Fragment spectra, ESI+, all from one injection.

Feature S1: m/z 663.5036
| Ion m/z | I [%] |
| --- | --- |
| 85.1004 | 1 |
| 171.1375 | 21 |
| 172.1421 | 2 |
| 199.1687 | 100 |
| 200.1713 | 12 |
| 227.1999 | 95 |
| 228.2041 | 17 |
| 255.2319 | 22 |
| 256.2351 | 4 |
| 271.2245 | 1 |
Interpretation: Ion formula C36H71O10+; adduct and structure open. This ion alone may not settle the call. Estimated probability 0.95. It comes off at 7.0 min.
Peak assignments: 171.1375 C10H19O2+; 199.1687 C12H23O2+; 227.1999 C14H27O2+; 255.2319 C16H31O2+

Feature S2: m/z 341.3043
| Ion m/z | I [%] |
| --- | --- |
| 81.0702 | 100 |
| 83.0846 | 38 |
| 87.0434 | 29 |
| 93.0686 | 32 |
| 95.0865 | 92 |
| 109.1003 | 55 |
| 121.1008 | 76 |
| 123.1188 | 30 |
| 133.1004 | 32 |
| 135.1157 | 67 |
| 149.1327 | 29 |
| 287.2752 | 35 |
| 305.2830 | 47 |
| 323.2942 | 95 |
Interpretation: C21H41O3+; most likely C21H40O3 as [M+H]+. No structure assigned. Estimated probability 0.96. It comes off at 5.1 min.
Possible structures for C21H40O3 [M+H]+ (probability): henicosa-12,15-diene-1,2,4-triol, CCCCCC=CCC=CCCCCCCCC(O)CC(O)CO (0.27); henicosa-12,15-diene-1,2,3-triol, CCCCCC=CCC=CCCCCCCCCC(O)C(O)CO (0.05); something else (0.68)
Peak assignments: 81.0702 C6H9+; 83.0846 C6H11+; 87.0434 C4H7O2+; 109.1003 C8H13+; 121.1008 C9H13+; 133.1004 C10H13+; 135.1157 C10H15+; 149.1327 C11H17+; 305.2830 C21H37O+ (2 H2O lost); 323.2942 C21H39O2+ (H2O lost)

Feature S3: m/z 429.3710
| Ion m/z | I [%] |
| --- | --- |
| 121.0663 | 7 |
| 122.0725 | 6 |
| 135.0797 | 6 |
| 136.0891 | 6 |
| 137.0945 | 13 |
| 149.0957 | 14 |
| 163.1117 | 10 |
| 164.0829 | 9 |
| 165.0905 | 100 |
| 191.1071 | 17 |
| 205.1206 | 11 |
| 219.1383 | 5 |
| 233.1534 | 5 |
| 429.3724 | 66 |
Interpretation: Ion formula C29H49O2+; adduct and structure open. Likely class: Prenol lipids. Estimated probability 0.98. It comes off at 9.0 min.
Possible structures for C29H48O2 [M+H]+ (probability): Cc1c(C)c2c(c(C)c1O)CCC(C)(C=CCC(C)CCCC(C)CCCC(C)C)O2 (0.26); something else (0.74)
Peak assignments: 135.0797 C9H11O+; 149.0957 C10H13O+; 163.1117 C11H15O+; 165.0905 C10H13O2+; 191.1071 C12H15O2+; 219.1383 C14H19O2+; 233.1534 C15H21O2+; 429.3724 precursor

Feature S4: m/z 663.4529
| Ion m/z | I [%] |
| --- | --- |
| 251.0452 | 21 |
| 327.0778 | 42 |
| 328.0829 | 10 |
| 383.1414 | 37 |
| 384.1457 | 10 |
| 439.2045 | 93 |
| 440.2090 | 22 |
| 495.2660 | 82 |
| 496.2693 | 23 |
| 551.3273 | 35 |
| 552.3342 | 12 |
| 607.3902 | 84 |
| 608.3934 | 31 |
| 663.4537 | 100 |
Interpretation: Level 2: Tris(2,4-di-tert-butylphenyl)phosphate | C42H63O4P | [M+H]+ | CC(C)(C)c1ccc(OP(=O)(Oc2ccc(C(C)(C)C)cc2C(C)(C)C)Oc2ccc(C(C)(C)C)cc2C(C)(C)C)c(C(C)(C)C)c1. (Organic phosphoric acids and derivatives). It comes off at 9.2 min.
Peak assignments: 383.1414 C22H24O4P+; 439.2045 C26H32O4P+; 495.2660 C30H40O4P+; 551.3273 C34H48O4P+; 552.3342 C34H49O4P+•; 607.3902 C38H56O4P+ (C4H8 lost); 663.4537 precursor

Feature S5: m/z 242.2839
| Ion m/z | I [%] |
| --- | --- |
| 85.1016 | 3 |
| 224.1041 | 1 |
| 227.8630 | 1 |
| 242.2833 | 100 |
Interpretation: Ion formula C16H36N+; adduct and structure open. Likely class: Organonitrogen compounds. Estimated probability 1.00. It comes off at 5.5 min.
Peak assignments: 85.1016 C6H13+; 242.2833 precursor

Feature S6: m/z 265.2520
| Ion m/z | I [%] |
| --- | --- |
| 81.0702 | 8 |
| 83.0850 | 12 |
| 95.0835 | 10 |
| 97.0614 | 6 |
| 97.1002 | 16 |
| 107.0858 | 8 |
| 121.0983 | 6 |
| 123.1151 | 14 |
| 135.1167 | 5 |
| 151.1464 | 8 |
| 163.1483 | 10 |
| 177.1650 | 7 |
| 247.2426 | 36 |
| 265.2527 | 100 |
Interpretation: Ion formula C18H33O+; adduct and structure open. Estimated probability 1.00. It comes off at 5.0 min.
Peak assignments: 81.0702 C6H9+; 83.0850 C6H11+; 97.1002 C7H13+; 107.0858 C8H11+; 135.1167 C10H15+; 163.1483 C12H19+; 247.2426 C18H31+ (H2O lost); 265.2527 precursor

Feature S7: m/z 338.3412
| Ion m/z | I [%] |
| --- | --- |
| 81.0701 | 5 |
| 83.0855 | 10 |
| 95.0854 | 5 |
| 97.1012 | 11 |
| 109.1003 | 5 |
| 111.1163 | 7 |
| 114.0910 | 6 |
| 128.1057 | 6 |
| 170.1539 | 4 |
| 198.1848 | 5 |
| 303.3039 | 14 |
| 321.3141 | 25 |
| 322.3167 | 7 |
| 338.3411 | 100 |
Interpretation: [M+H]+ of FA 22:1 amide, C22H43NO; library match, given at the level the spectrum supports. Class: fatty acid amide. It comes off at 7.3 min.
Peak assignments: 81.0701 C6H9+; 83.0855 C6H11+; 95.0854 C7H11+; 97.1012 C7H13+; 109.1003 C8H13+; 111.1163 C8H15+; 114.0910 C6H12NO+; 170.1539 C10H20NO+; 198.1848 C12H24NO+; 303.3039 C22H39+ (H2O + NH3 lost); 321.3141 C22H41O+ (NH3 lost); 338.3411 precursor

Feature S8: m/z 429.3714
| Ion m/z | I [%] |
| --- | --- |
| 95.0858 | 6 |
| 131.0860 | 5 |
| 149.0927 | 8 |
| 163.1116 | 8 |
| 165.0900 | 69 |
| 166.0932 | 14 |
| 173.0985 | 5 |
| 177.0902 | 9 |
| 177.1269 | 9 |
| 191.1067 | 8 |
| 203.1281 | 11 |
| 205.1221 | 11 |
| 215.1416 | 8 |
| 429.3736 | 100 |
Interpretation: Ion formula C29H49O2+; adduct and structure open. Estimated probability 0.95. It comes off at 8.2 min.
Peak assignments: 95.0858 C7H11+; 131.0860 C10H11+; 163.1116 C11H15O+; 165.0900 C10H13O2+; 177.0902 C11H13O2+; 177.1269 C12H17O+; 191.1067 C12H15O2+; 205.1221 C13H17O2+; 215.1416 C15H19O+; 429.3736 precursor

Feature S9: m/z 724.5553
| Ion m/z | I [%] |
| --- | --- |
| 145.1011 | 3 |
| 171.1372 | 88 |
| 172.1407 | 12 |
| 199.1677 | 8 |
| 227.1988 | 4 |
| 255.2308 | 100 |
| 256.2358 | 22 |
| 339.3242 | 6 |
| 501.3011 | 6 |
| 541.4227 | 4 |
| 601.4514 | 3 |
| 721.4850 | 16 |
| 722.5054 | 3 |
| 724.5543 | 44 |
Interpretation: C38H78NO11+; most likely C38H74O11 as [M+NH4]+. No structure assigned. Likely class: Glycerolipids. Estimated probability 0.93. It comes off at 6.9 min.
Possible structures for C38H74O11 [M+NH4]+ (probability): CCCCCCCCCCCCCC(=O)OCCOCCOCCOCCOCCOCCOCCOCCOC(=O)CCCCCCC (in silico) (0.18); CCCCCCCCCCCC(=O)OCCOCCOCCOCCOCCOCCOCCOCCOC(=O)CCCCCCCCC (0.04); something else (0.78)
Peak assignments: 171.1372 C10H19O2+; 199.1677 C12H23O2+; 255.2308 C16H31O2+; 339.3242 C22H43O2+; 724.5543 precursor

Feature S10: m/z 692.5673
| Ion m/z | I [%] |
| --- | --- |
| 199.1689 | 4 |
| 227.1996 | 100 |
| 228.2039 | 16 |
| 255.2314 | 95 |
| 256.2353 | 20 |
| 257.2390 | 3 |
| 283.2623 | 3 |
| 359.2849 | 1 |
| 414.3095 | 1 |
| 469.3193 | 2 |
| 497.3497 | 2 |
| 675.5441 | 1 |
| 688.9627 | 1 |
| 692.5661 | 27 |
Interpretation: C38H78NO9+; most likely C38H74O9 as [M+NH4]+. No structure assigned. Estimated probability 0.92. It comes off at 8.1 min.
Possible structures for C38H74O9 [M+NH4]+ (probability): CCCCCCCCCCCCCC(=O)OCCOCCOCCOCCOCCOCCOC(=O)CCCCCCCCCCC (in silico) (0.22); something else (0.78)
Peak assignments: 227.1996 C14H27O2+; 255.2314 C16H31O2+; 692.5661 precursor

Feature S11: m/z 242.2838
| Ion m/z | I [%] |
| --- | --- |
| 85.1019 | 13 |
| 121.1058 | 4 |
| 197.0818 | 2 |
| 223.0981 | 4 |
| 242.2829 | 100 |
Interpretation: Ion formula C16H36N+; adduct and structure open. Likely class: Organonitrogen compounds. Estimated probability 0.92. It comes off at 11.7 min.
Peak assignments: 85.1019 C6H13+; 242.2829 precursor

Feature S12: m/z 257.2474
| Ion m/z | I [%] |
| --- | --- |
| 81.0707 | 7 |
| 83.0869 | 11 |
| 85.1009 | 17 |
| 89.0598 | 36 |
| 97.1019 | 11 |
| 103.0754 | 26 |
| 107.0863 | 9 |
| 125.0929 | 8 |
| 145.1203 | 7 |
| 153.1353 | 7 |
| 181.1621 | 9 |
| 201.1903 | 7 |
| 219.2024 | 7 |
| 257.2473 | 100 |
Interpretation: Ion formula C16H33O2+; adduct and structure open. Likely class: Fatty Acyls. Estimated probability 1.00. It comes off at 6.5 min.
Possible structures for C16H32O2 [M+H]+ (probability): Methyl pentadecanoate, CCCCCCCCCCCCCCC(=O)OC (0.25); Ethyl myristate, CCCCCCCCCCCCCC(=O)OCC (0.04); something else (0.71)
Peak assignments: 81.0707 C6H9+; 85.1009 C6H13+; 97.1019 C7H13+; 103.0754 C5H11O2+; 107.0863 C8H11+; 257.2473 precursor

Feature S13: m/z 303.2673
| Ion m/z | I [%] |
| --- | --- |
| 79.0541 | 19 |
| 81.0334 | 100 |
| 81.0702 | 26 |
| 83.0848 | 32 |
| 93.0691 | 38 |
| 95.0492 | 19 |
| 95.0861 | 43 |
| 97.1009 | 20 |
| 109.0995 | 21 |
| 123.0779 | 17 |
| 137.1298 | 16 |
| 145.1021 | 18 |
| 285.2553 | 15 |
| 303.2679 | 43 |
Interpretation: Ion formula C21H35O+; adduct and structure open. Estimated probability 1.00. It comes off at 5.8 min.
Peak assignments: 79.0541 C6H7+; 81.0334 C5H5O+; 81.0702 C6H9+; 83.0848 C6H11+; 93.0691 C7H9+; 95.0492 C6H7O+; 95.0861 C7H11+; 97.1009 C7H13+; 303.2679 precursor

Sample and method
Species: Homo sapiens
Acquired on: maXis
Extract: 90% ethanol-water
Material: feces (swab extract)
Data set: AMG Veg 500 09222016
Tags: fecal, American Gut, plant eaters
